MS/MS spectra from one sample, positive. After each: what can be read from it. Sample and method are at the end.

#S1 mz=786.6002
large, over 40%: [786.5935 [precursor]]
medium, 10 to 40%: [184.0726 [C5H15NO4P+]]
small, up to 10%: [784.0788 124.9993 [C2H6O4P+] 184.9600 185.0661 184.8500 185.1662 86.0975 522.3526]
Interpretation: phosphatidylcholine; PC 36:2; C44H84NO8P; [M+H]+. Observed at 412 s.

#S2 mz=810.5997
large, over 40%: [810.5900 [precursor] 184.0720 [C5H15NO4P+]]
medium, 10 to 40%: [808.0019]
small, up to 10%: [524.3677 [C26H55NO7P+] 124.9993 [C2H6O4P+] 184.8579 185.0635 184.9579 185.1658 526.3258 [C28H49NO6P+]]
Interpretation: Level 3: PC 38:4 | C46H84NO8P | [M+H]+. Only the total of carbons and double bonds is known. Observed at 413 s.

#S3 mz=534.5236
large, over 40%: [534.5236 [precursor] 264.2682 [C18H34N+]]
medium, 10 to 40%: [282.2783 [C18H36NO+]]
small, up to 10%: [516.5113 [C35H66NO+] 252.2674 [C17H34N+] 429.3702 504.5125 270.2778 165.0898]
Interpretation: Ion formula C35H68NO2+; adduct and structure open. Estimated probability 1.00. Observed at 430 s.

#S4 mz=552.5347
large, over 40%: [264.2676 [C18H34N+] 534.5215 [C35H68NO2+]]
medium, 10 to 40%: [282.2791 [C18H36NO+] 516.5127 [C35H66NO+] 552.5333 [precursor] 252.2681 [C17H34N+]]
small, up to 10%: [504.5121 [C34H66NO+] 270.2784 532.8116 536.0313]
Interpretation: Lipid: Cer 18:1;O2/17:0 (C35H69NO3, [M+H]+). Observed at 430 s.

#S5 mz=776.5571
large, over 40%: [776.5582 [precursor]]
medium, 10 to 40%: [385.2743 [C25H37O3+] 746.6050 392.2926 635.5386 [C43H71O3+]]
small, up to 10%: [184.0730 [C5H15NO4P+] 508.2808 [C27H43NO6P+] 294.3145 307.2991 758.5440]
Interpretation: Ion formula C45H79NO7P+; adduct and structure open. Estimated probability 1.00. Observed at 433 s.

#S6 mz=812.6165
large, over 40%: [812.6114 [precursor]]
medium, 10 to 40%: [184.0731 [C5H15NO4P+]]
small, up to 10%: [810.0110 800.6147 124.9996 [C2H6O4P+] 184.9605 524.3698 185.0736 86.0977]
Interpretation: Level 3: PC 38:3 | C46H86NO8P | [M+H]+. Observed at 433 s.

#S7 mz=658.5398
large, over 40%: [337.2735 [C21H37O3+] 658.5394 [precursor]]
medium, 10 to 40%: [641.5125 [C41H69O5+] 623.5031 [C41H67O4+] 361.2738 [C23H37O3+] 287.2362 [C20H31O+]]
small, up to 10%: [269.2253 [C20H29+] 203.1791 [C15H23+] 339.2892 [C21H39O3+] 263.2361]
Interpretation: [M+NH4]+ of DG 18:2_20:4, C41H68O5 (rule-based lipid annotation). Observed at 438 s.

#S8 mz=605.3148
large, over 40%: [605.3128 [precursor]]
medium, 10 to 40%: [279.1147 [C15H20O3P+] 335.1773 [C19H28O3P+] 271.2059 [C19H27O+] 223.0519 [C11H12O3P+]]
small, up to 10%: [549.2524 297.1253 215.1430 [C15H19O+] 493.1899 343.0859]
Interpretation: C33H50O6P2, [M+H]+: Bis (2,4-di-tert-butylphenyl) pentaerythritol diphosphite or an isomer (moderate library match). CC(C)(C)c1ccc(OP2OCC3(CO2)COP(Oc2ccc(C(C)(C)C)cc2C(C)(C)C)OC3)c(C(C)(C)C)c1. Observed at 440 s.

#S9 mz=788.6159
large, over 40%: [788.6097 [precursor]]
medium, 10 to 40%: [184.0729 [C5H15NO4P+]]
small, up to 10%: [786.0900 124.9997 [C2H6O4P+] 184.9594 185.0666 524.3694 [C26H55NO7P+] 185.1672 184.8639 86.0975]
Interpretation: Level 3: PC 36:1 | C44H86NO8P | [M+H]+. Observed at 444 s.

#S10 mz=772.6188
large, over 40%: [772.6205 [precursor]]
medium, 10 to 40%: [184.0731 [C5H15NO4P+] 613.5543 [C41H73O3+]]
small, up to 10%: [754.5737 631.5652 [C41H75O4+] 770.1520]
Interpretation: [M+H]+ of PC O-36:2, C44H86NO7P (rule-based lipid annotation). Observed at 446 s.

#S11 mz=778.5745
large, over 40%: [778.5740 [precursor]]
medium, 10 to 40%: [387.2892 [C25H39O3+] 392.2912 [C20H43NO4P+] 637.5516]
small, up to 10%: [510.2961 [C27H45NO6P+] 413.2632 307.2986 184.0723 294.3148 760.5630]
Interpretation: Ion formula C45H81NO7P+; adduct and structure open. Estimated probability 1.00. Observed at 457 s.

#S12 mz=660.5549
large, over 40%: [339.2888 [C21H39O3+] 660.5547 [precursor]]
medium, 10 to 40%: [643.5279 [C41H71O5+] 361.2722 [C23H37O3+] 625.5194 [C41H69O4+] 149.0229 [C8H5O3+] 287.2361 [C20H31O+]]
small, up to 10%: [269.2255 [C20H29+] 337.2736 [C21H37O3+] 203.1782 [C15H23+]]
Interpretation: Level 3: DG 18:1_20:4 | C41H70O5 | [M+NH4]+. Observed at 461 s.

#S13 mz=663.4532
large, over 40%: [663.4523 [precursor]]
medium, 10 to 40%: [607.3895 [C38H56O4P+] 495.2645 [C30H40O4P+] 551.3272 [C34H48O4P+]]
small, up to 10%: [439.2017 [C26H32O4P+] 339.2880 660.5526 383.1387 [C22H24O4P+] 643.5267 625.5186]
Interpretation: Level 2: Tris(2,4-di-tert-butylphenyl)phosphate | C42H63O4P | [M+H]+ | c1(C(C)(C)C)cc(C(C)(C)C)ccc1OP(=O)(Oc1ccc(C(C)(C)C)cc1C(C)(C)C)Oc1ccc(C(C)(C)C)cc1C(C)(C)C. Observed at 461 s.

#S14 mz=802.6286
large, over 40%: [802.6309 [precursor]]
medium, 10 to 40%: [184.0728 [C5H15NO4P+] 640.6223 [C40H82NO4+]]
small, up to 10%: [663.4534 622.6118 [C40H80NO3+] 495.2652 551.3280 607.3897 439.2025 759.5317]
Interpretation: PC 37:1, C45H88NO8P, [M+H]+; phosphatidylcholine by its class-specific fragments. Observed at 462 s.

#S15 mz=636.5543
large, over 40%: [601.5203 [C39H69O4+] 636.5574 [precursor] 339.2903 [C21H39O3+] 337.2745 [C21H37O3+]]
medium, 10 to 40%: [619.5301 [C39H71O5+]]
small, up to 10%: [263.2366 429.3735 265.2522 245.2251 527.4878]
Interpretation: [M+NH4]+ of DG 18:1_18:2, C39H70O5 (rule-based lipid annotation). Observed at 463 s.

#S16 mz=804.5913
large, over 40%: [804.5881 [precursor]]
medium, 10 to 40%: [385.2731 [C25H37O3+] 420.3228 [C22H47NO4P+]]
small, up to 10%: [600.5181 439.3770 [C27H51O4+] 663.5691 [C45H75O3+] 411.3452 [C25H47O4+] 184.0726 [C5H15NO4P+] 383.3150 [C23H43O4+] 761.5399]
Interpretation: Ion formula C47H83NO7P+; adduct and structure open. Estimated probability 0.95. Observed at 469 s.

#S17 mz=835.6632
large, over 40%: [835.6656 [precursor]]
medium, 10 to 40%: [776.5916 [C44H84NNaO6P+] 652.5983]
small, up to 10%: [813.6818 184.0732]
Interpretation: Lipid SM 42:2;O2 (C47H93N2O6P, [M+Na]+); chains and positions are not fixed. Estimated probability 0.94. Observed at 470 s.

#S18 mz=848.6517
large, over 40%: [848.6509 [precursor]]
medium, 10 to 40%: [184.0723 [C5H15NO4P+] 790.6289]
small, up to 10%: [787.6682 845.6204 787.5996 [C48H84O6P+] 819.6623 845.7089 809.6429 846.6335]
Interpretation: ether phosphatidylcholine; PC O-42:6; C50H90NO7P; [M+H]+. Sum composition; the individual chains are not resolved. Observed at 472 s.

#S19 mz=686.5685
large, over 40%: [339.2884 [C21H39O3+] 686.5694 [precursor]]
medium, 10 to 40%: [651.5341 [C43H71O4+] 669.5393 387.2886 [C25H39O3+] 641.5298]
small, up to 10%: [313.2497 295.2382 641.5872 265.2524]
Interpretation: Fragments are those of a diacylglycerol. Mass fits DG 18:1_22:5, C43H72O5, as [M+NH4]+. Observed at 476 s.

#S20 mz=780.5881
large, over 40%: [780.5880 [precursor]]
medium, 10 to 40%: [361.2728 [C23H37O3+] 420.3224 [C22H47NO4P+]]
small, up to 10%: [639.5703 [C43H75O3+] 749.6112 608.5690 748.6036 607.5615 484.2805 [C25H43NO6P+] 184.0722 [C5H15NO4P+]]
Interpretation: Ion formula C45H83NO7P+; adduct and structure open. Estimated probability 1.00. Observed at 477 s.

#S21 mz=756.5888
large, over 40%: [756.5873 [precursor]]
medium, 10 to 40%: [337.2731 [C21H37O3+] 420.3225 [C22H47NO4P+] 721.5027 615.5673 [C41H75O3+]]
small, up to 10%: [184.0728 [C5H15NO4P+] 721.5892 580.5381 721.5660 460.2809 [C23H43NO6P+]]
Interpretation: Ion formula C43H83NO7P+; adduct and structure open. Estimated probability 1.00. Observed at 479 s.

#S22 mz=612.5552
large, over 40%: [577.5181 [C37H69O4+] 339.2891 [C21H39O3+] 313.2734 [C19H37O3+] 612.5549 [precursor]]
small, up to 10%: [595.5280 [C37H71O5+] 265.2520 239.2368]
Interpretation: Head-group and chain ions give diacylglycerol: DG 16:0_18:1, C37H70O5, [M+NH4]+. Observed at 481 s.

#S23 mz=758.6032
large, over 40%: [617.5850 [C41H77O3+] 184.0723 [C5H15NO4P+]]
medium, 10 to 40%: [602.5858 [C40H76NO2+] 369.3497 [C27H45+]]
small, up to 10%: [736.5825 617.5133 264.2688 620.5944 719.5526 351.2154]
Interpretation: Ion formula C43H85NO7P+; adduct and structure open. Class: Glycerophospholipids. Estimated probability 0.98. Observed at 484 s.

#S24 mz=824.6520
large, over 40%: [824.6544 [precursor]]
medium, 10 to 40%: [808.5844 184.0726 [C5H15NO4P+]]
small, up to 10%: [806.5928 765.5956 667.6024 [C45H79O3+] 641.6005 749.5098 625.5161 [C34H74O7P+] 387.2866]
Interpretation: ether phosphatidylcholine; PC O-40:4; C48H90NO7P; [M+H]+. Observed at 485 s.

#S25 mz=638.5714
large, over 40%: [339.2894 [C21H39O3+] 603.5337 [C39H71O4+] 638.5701 [precursor]]
small, up to 10%: [621.5427 [C39H73O5+] 616.1751 265.2515 614.5348 453.3910 616.5594]
Interpretation: Level 3: DG 18:1_18:1 | C39H72O5 | [M+NH4]+. Observed at 486 s.

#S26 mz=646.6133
large, over 40%: [628.6004 [C42H78NO2+]]
medium, 10 to 40%: [262.2511 [C18H32N+] 264.2674 [C18H34N+] 646.6125 [precursor]]
small, up to 10%: [610.5912 [C42H76NO+] 280.2616 [C18H34NO+] 478.3833 282.2794 252.2694 391.2851]
Interpretation: Ion formula C42H80NO3+; adduct and structure open. Estimated probability 0.99. Observed at 489 s.

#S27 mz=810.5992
large, over 40%: [810.5997 [precursor] 801.6796]
medium, 10 to 40%: [184.0722 [C5H15NO4P+]]
small, up to 10%: [669.6096 784.5773 751.5741 783.6760 751.5157 627.5318 784.6260]
Interpretation: Lipid: PC 38:4 (C46H84NO8P, [M+H]+). Observed at 490 s.

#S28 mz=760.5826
large, over 40%: [760.5825 [precursor]]
medium, 10 to 40%: [184.0723 [C5H15NO4P+] 668.5952]
small, up to 10%: [704.6628 628.6100 704.5784 619.5998 [C41H79O3+] 758.1542 576.5255 589.5261]
Interpretation: [M+H]+ of PC 34:1, C42H82NO8P (rule-based lipid annotation). Observed at 492 s.

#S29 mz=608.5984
large, over 40%: [590.5848 [C39H76NO2+]]
medium, 10 to 40%: [250.2522 [C17H32N+] 608.5954 [precursor]]
small, up to 10%: [572.5762 [C39H74NO+] 264.2676 [C18H34N+] 268.2627 [C17H34NO+] 236.2357 238.2520 560.5739 340.3549]
Interpretation: C39H78NO3+; most likely C39H77NO3 as [M+H]+. No structure assigned. Estimated probability 0.99. Observed at 500 s.

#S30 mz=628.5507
large, over 40%: [628.5500 [precursor] 467.4089 [C29H55O4+] 439.3774 [C27H51O4+] 355.2838 [C21H39O4+]]
medium, 10 to 40%: [327.2519 [C19H35O4+]]
small, up to 10%: [383.3148 127.1113 155.1421 411.3456 239.2361]
Interpretation: Level 3: TG 34:0 | C37H70O6 | [M+NH4]+. Sum composition; the individual chains are not resolved. Observed at 501 s.

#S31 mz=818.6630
large, over 40%: [815.6981 184.0728 [C5H15NO4P+]]
small, up to 10%: [797.6871 185.0756 813.0797 815.6357 760.5880]
Interpretation: Lipid: PC 38:0 (C46H92NO8P, [M+H]+). Observed at 508 s.

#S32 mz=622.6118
large, over 40%: [604.6016 [C40H78NO2+] 264.2683 [C18H34N+]]
medium, 10 to 40%: [622.6110 [precursor]]
small, up to 10%: [586.5891 [C40H76NO+] 282.2789 [C18H36NO+] 252.2672 574.5906 619.5231 579.5338 340.3557]
Interpretation: Fragments are those of a ceramide. Mass fits Cer 18:1;O2/22:0, C40H79NO3, as [M+H]+. Observed at 510 s.

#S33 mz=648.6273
large, over 40%: [630.6172 [C42H80NO2+] 264.2685 [C18H34N+]]
medium, 10 to 40%: [648.6287 [precursor] 604.6009 [C40H78NO2+]]
small, up to 10%: [612.6072 [C42H78NO+] 282.2791 [C18H36NO+] 252.2677 600.6061 586.5890 622.6119]
Interpretation: Fragments are those of a ceramide. Mass fits Cer 18:1;O2/24:1, C42H81NO3, as [M+H]+. Observed at 510 s.

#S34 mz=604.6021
large, over 40%: [604.6009 [precursor] 264.2685 [C18H34N+]]
medium, 10 to 40%: [282.2774 [C18H36NO+]]
small, up to 10%: [586.5840 252.2691 [C17H34N+] 149.0245 574.5844 340.3582 574.6022 268.9380]
Interpretation: Ion formula C40H78NO2+; adduct and structure open. Estimated probability 1.00. Observed at 511 s.

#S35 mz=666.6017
large, over 40%: [631.5644 [C41H75O4+] 339.2907 [C24H37N+•] 666.6035 [precursor] 367.3211 [C23H43O3+]]
medium, 10 to 40%: [534.5255 [C35H68NO2+] 649.5667]
small, up to 10%: [516.5185 264.2682 [C18H34N+] 369.3469 517.4163]
Interpretation: Ion formula C41H80NO5+; adduct and structure open. Estimated probability 1.00. Observed at 514 s.

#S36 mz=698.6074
large, over 40%: [369.3519 [C27H45+] 698.6075 [precursor]]
medium, 10 to 40%: [631.5646 [C41H75O4+] 367.3223 [C26H41N+•] 339.2890 [C21H39O3+] 666.6074 295.2261 [C18H31O3+]]
small, up to 10%: [663.5681 [C45H75O3+] 161.1318 534.5218]
Interpretation: C45H80NO4+; most likely C45H76O4 as [M+NH4]+. No structure assigned. Class: Steroids and steroid derivatives. Estimated probability 0.95. Observed at 514 s.

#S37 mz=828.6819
large, over 40%: [828.6817 [precursor]]
medium, 10 to 40%: [184.0724 [C5H15NO4P+] 723.5306 370.3547]
small, up to 10%: [369.3506 [C27H45+] 579.5320 [C37H71O4+] 723.6111 723.7339 355.1856 [C15H32O7P+] 694.6815]
Interpretation: Lipid: PC O-40:2 (C48H94NO7P, [M+H]+). Observed at 523 s.

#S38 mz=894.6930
large, over 40%: [894.6915 [precursor]]
medium, 10 to 40%: [828.6812 [C48H95NO7P+] 184.0720 [C5H15NO4P+]]
small, up to 10%: [828.5508 723.5294 [C42H76O7P+] 645.4858 723.6148 836.6213]
Interpretation: [M+H]+ of PC 44:4, C52H96NO8P (rule-based lipid annotation). Only the total of carbons and double bonds is known. Observed at 523 s.

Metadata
Species: Mus musculus
Treatment: maternal Western diet plus BPA
Time: 10 months
Material: plasma
Dataset: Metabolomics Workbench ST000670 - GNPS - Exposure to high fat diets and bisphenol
